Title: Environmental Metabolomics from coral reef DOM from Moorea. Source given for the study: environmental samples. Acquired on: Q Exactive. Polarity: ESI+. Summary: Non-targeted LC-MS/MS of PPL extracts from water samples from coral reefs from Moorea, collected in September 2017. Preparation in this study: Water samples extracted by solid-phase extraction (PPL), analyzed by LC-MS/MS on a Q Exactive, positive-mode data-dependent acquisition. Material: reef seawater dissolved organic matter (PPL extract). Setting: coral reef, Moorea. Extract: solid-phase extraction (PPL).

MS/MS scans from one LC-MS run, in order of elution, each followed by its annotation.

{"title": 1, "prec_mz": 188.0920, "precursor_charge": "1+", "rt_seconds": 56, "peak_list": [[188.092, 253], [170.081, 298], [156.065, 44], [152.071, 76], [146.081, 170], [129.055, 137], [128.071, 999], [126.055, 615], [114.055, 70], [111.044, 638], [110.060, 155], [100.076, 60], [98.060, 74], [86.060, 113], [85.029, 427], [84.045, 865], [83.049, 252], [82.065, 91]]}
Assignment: Ion formula C8H14NO4+; adduct and structure open. Likely class: Organooxygen compounds.
Fragment ions: 82.065: C5H8N+; 83.049: C5H7O+; 84.045: C4H6NO+; 85.029: C4H5O2+; 86.060: C4H8NO+; 98.060: C5H8NO+ (loss of C3H6O3); 100.076: C5H10NO+ (loss of C3H4O3); 110.060: C6H8NO+ (loss of C2H6O3); 111.044: C6H7O2+ (loss of C2H7NO2); 114.055: C5H8NO2+ (loss of C3H6O2); 126.055: C6H8NO2+ (loss of C2H6O2); 128.071: C6H10NO2+ (loss of C2H4O2); 129.055: C6H9O3+ (loss of C2H5NO); 146.081: C6H12NO3+ (loss of C2H2O); 152.071: C8H10NO2+ (loss of 2 H2O); 156.065: C7H10NO3+ (loss of CH4O); 170.081: C8H12NO3+ (loss of H2O); 188.092: C8H14NO4+ (precursor)

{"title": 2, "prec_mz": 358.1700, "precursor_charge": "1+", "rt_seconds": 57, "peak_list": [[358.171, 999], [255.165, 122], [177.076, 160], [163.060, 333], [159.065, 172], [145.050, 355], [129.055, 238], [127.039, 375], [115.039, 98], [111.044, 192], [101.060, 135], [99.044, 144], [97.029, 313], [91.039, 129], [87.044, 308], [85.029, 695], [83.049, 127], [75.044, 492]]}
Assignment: Ion C13H28NO10+, likely [M+NH4]+ of C13H24O10; structure open. Likely class: Organooxygen compounds.
Fragment ions: 75.044: C3H7O2+; 83.049: C5H7O+; 85.029: C4H5O2+; 87.044: C4H7O2+; 91.039: C3H7O3+; 97.029: C5H5O2+; 99.044: C5H7O2+; 101.060: C5H9O2+; 111.044: C6H7O2+; 115.039: C5H7O3+; 127.039: C6H7O3+; 129.055: C6H9O3+; 145.050: C6H9O4+; 159.065: C7H11O4+; 163.060: C6H11O5+; 177.076: C7H13O5+; 358.171: C13H28NO10+ (precursor)

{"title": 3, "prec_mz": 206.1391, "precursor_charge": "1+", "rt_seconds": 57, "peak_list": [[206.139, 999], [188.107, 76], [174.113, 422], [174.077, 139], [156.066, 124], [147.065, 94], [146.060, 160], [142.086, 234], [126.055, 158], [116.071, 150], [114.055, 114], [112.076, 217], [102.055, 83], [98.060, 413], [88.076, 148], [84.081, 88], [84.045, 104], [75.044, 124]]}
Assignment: Ion formula C9H20NO4+; adduct and structure open.
Fragment ions: 75.044: C3H7O2+; 84.045: C4H6NO+; 84.081: C5H10N+; 88.076: C4H10NO+; 98.060: C5H8NO+; 102.055: C4H8NO2+; 112.076: C6H10NO+ (loss of C3H10O3); 116.071: C5H10NO2+ (loss of C4H10O2); 126.055: C6H8NO2+ (loss of C3H12O2); 142.086: C7H12NO2+ (loss of C2H8O2); 147.065: C6H11O4+ (loss of C3H9N); 174.113: C8H16NO3+ (loss of CH4O); 206.139: C9H20NO4+ (precursor)

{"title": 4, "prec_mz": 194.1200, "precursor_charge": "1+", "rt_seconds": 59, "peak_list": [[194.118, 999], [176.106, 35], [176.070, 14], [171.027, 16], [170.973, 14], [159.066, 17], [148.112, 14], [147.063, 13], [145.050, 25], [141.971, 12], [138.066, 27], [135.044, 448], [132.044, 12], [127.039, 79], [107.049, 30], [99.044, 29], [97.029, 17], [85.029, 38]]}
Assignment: Ion formula C11H16NO2+; adduct and structure open.
Fragment ions: 85.029: C4H5O2+; 99.044: C5H7O2+ (loss of C6H9N); 107.049: C7H7O+ (loss of C4H9NO); 135.044: C8H7O2+ (loss of C3H9N); 176.106: C11H14NO+ (loss of H2O); 194.118: C11H16NO2+ (precursor)

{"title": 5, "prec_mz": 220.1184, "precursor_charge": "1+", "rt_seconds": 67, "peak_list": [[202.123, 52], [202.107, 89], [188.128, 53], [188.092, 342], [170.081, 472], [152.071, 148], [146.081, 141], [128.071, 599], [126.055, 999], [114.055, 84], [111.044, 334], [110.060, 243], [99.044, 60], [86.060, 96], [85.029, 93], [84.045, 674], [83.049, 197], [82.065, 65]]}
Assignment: Ion C9H18NO5+, likely [M+H]+ of C9H17NO5; structure open. Likely class: Organooxygen compounds.
Fragment ions: 82.065: C5H8N+; 83.049: C5H7O+; 84.045: C4H6NO+; 85.029: C4H5O2+; 86.060: C4H8NO+; 99.044: C5H7O2+; 110.060: C6H8NO+; 111.044: C6H7O2+; 114.055: C5H8NO2+; 126.055: C6H8NO2+ (loss of C3H10O3); 128.071: C6H10NO2+ (loss of C3H8O3); 146.081: C6H12NO3+ (loss of C3H6O2); 152.071: C8H10NO2+ (loss of CH8O3); 170.081: C8H12NO3+ (loss of CH6O2); 188.092: C8H14NO4+ (loss of CH4O); 202.107: C9H16NO4+ (loss of H2O)

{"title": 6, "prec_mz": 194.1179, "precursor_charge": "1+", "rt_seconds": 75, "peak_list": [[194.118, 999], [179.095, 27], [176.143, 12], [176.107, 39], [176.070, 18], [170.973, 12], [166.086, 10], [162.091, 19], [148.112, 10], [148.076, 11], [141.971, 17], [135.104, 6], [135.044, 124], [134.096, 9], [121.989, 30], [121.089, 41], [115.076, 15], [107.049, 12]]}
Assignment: Ion formula C11H16NO2+; adduct and structure open.
Fragment ions: 107.049: C7H7O+ (loss of C4H9NO); 115.076: C6H11O2+ (loss of C5H5N); 121.089: C8H11N+•; 134.096: C9H12N+ (loss of C2H4O2); 135.044: C8H7O2+ (loss of C3H9N); 148.076: C9H10NO+ (loss of C2H6O); 148.112: C10H14N+ (loss of CH2O2); 162.091: C10H12NO+ (loss of CH4O); 166.086: C9H12NO2+ (loss of C2H4); 176.107: C11H14NO+ (loss of H2O); 179.095: C10H13NO2+•; 194.118: C11H16NO2+ (precursor)

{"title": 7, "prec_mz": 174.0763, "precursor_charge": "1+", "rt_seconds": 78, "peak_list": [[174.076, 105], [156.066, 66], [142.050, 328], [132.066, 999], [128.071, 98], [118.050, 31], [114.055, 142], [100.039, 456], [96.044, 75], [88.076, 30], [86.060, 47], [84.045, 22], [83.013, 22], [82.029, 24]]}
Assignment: Ion C7H12NO4+, likely [M+H]+ of C7H11NO4; structure open.
Fragment ions: 86.060: C4H8NO+ (loss of C3H4O3); 96.044: C5H6NO+ (loss of C2H6O3); 100.039: C4H6NO2+ (loss of C3H6O2); 114.055: C5H8NO2+ (loss of C2H4O2); 128.071: C6H10NO2+ (loss of CH2O2); 132.066: C5H10NO3+ (loss of C2H2O); 142.050: C6H8NO3+ (loss of CH4O); 156.066: C7H10NO3+ (loss of H2O); 174.076: C7H12NO4+ (precursor)

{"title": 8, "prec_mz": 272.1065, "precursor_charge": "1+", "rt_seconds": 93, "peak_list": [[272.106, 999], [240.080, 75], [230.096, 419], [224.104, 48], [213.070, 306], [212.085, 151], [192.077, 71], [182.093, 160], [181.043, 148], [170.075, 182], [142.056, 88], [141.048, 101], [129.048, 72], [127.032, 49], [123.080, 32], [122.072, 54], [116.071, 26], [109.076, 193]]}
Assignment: Ion C11H18N3O3S+, likely [M+H]+ of C11H17N3O3S; structure open. Likely class: Carboxylic acids and derivatives.
Ranked candidates for C11H17N3O3S [M+H]+: COC(=O)C(Cc1c(SC)ncn1C)NC(C)=O (in silico): 0.11; something else: 0.89
Fragment ions: 109.076: C6H9N2+; 116.071: C5H10NO2+; 122.072: C6H8N3+; 127.032: C5H7N2S+; 129.048: C5H9N2S+; 141.048: C6H9N2S+; 170.075: C7H12N3S+; 181.043: C8H9N2OS+ (loss of C3H9NO2); 182.093: C8H12N3O2+ (loss of C3H6OS); 192.077: C9H10N3O2+ (loss of C2H8OS); 212.085: C9H14N3OS+ (loss of C2H4O2); 213.070: C9H13N2O2S+ (loss of C2H5NO); 224.104: C10H14N3O3+ (loss of CH4S); 230.096: C9H16N3O2S+ (loss of C2H2O); 240.080: C10H14N3O2S+ (loss of CH4O); 272.106: C11H18N3O3S+ (precursor)

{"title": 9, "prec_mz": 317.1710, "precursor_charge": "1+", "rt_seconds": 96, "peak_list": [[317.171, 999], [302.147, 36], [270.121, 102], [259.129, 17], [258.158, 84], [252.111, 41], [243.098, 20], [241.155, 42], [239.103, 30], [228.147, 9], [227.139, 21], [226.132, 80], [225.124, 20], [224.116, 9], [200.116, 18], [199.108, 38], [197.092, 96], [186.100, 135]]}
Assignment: Ion C14H25N2O6+, likely [M+H]+ of C14H24N2O6; structure open. Likely class: Carboxylic acids and derivatives.
Fragment ions: 197.092: C9H13N2O3+; 199.108: C9H15N2O3+; 225.124: C11H17N2O3+ (loss of C3H8O3); 226.132: C11H18N2O3+•; 227.139: C11H19N2O3+ (loss of C3H6O3); 239.103: C11H15N2O4+ (loss of C3H10O2); 241.155: C12H21N2O3+ (loss of C2H4O3); 243.098: C10H15N2O5+ (loss of C4H10O); 252.111: C12H16N2O4+•; 259.129: C11H19N2O5+ (loss of C3H6O); 270.121: C12H18N2O5+•; 302.147: C13H22N2O6+•; 317.171: C14H25N2O6+ (precursor)

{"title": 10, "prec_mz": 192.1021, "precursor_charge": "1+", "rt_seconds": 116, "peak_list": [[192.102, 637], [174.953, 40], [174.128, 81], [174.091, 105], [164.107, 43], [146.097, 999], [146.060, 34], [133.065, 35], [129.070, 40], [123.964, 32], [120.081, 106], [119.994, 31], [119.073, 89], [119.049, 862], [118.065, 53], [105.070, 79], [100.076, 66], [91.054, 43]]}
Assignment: Ion formula C11H14NO2+; adduct and structure open. May be an in-source fragment.
Fragment ions: 91.054: C7H7+; 100.076: C5H10NO+ (loss of C6H4O); 105.070: C8H9+ (loss of C3H5NO2); 118.065: C8H8N+ (loss of C3H6O2); 119.049: C8H7O+ (loss of C3H7NO); 120.081: C8H10N+ (loss of C3H4O2); 146.097: C10H12N+ (loss of CH2O2); 164.107: C10H14NO+ (loss of CO); 174.091: C11H12NO+ (loss of H2O); 192.102: C11H14NO2+ (precursor)

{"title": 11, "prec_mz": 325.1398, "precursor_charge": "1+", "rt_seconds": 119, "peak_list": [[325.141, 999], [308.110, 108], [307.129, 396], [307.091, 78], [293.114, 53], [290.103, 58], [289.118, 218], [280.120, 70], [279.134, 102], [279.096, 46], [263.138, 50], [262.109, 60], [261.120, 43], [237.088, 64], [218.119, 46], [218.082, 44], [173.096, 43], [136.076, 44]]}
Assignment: Ion formula C15H21N2O6+; adduct and structure open.
Fragment ions: 136.076: C8H10NO+; 173.096: C12H13O+; 218.082: C12H12NO3+; 218.119: C13H16NO2+; 237.088: C11H13N2O4+ (loss of C4H8O2); 262.109: C14H16NO4+ (loss of CH5NO2); 279.134: C14H19N2O4+ (loss of CH2O2); 289.118: C15H17N2O4+ (loss of 2 H2O); 290.103: C15H16NO5+ (loss of H2O + NH3); 293.114: C14H17N2O5+ (loss of CH4O); 307.129: C15H19N2O5+ (loss of H2O); 325.141: C15H21N2O6+ (precursor)

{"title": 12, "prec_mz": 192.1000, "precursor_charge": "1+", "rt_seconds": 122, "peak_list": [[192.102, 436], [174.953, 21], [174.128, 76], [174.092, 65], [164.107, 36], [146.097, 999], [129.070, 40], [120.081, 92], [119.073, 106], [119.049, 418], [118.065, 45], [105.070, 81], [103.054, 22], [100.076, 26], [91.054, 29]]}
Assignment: Ion formula C11H14NO2+; adduct and structure open.
Fragment ions: 105.070: C8H9+ (loss of C3H5NO2); 118.065: C8H8N+ (loss of C3H6O2); 119.049: C8H7O+ (loss of C3H7NO); 119.073: C8H9N+•; 120.081: C8H10N+ (loss of C3H4O2); 146.097: C10H12N+ (loss of CH2O2); 174.092: C11H12NO+ (loss of H2O); 192.102: C11H14NO2+ (precursor)
